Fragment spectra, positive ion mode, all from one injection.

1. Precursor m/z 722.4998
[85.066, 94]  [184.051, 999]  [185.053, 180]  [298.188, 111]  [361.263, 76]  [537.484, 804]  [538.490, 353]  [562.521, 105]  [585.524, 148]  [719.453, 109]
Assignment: [M+H]+ of PS 31:0, C37H72NO10P (rule-based lipid annotation). Sum composition; the individual chains are not resolved. Observed at 516 s.
Peaks:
- 562.521 C36H68NO3+ loss of CH5O7P

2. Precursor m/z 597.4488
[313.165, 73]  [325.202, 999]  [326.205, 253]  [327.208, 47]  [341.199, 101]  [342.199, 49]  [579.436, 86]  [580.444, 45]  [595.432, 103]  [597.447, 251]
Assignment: Ion C33H61N2O7+; neutral C33H60N2O7, RDBE 5; structure open. Observed at 593 s.
Peaks:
- 313.165 C16H25O6+
- 325.202 C18H29O5+
- 579.436 C33H59N2O6+ loss of H2O
- 597.447 C33H61N2O7+ precursor

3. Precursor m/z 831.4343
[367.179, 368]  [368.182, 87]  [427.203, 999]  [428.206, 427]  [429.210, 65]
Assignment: C23H32O6, seen as [2M+Na]+. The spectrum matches emblide, COC(=O)C1=CC=C(C(C)C)CCC2=CCCC(C)(OC2=O)C(OC(C)=O)CC1 (MSI level 2). Observed at 305 s.

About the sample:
Organism or sample type: Sarcophyton glaucum
MS platform: maXis
Preparation in this study: Dried coral extracted with dichloromethane-methanol (1:1); reverse phase C18 LC, ESI positive, maXis QTOF; technical replicates and duplicate injections; internal standard added.
Setting: Peleliu
Method: C18 reverse phase, ESI positive, maXis
Strain: S. glaucum clade F
Material: soft coral crude extract
Extract: dichloromethane-methanol (1:1)
Latitude and longitude as deposited: 6.98 N, 134.22 E
Project: Sarcophyton coral samples from Palau
Repository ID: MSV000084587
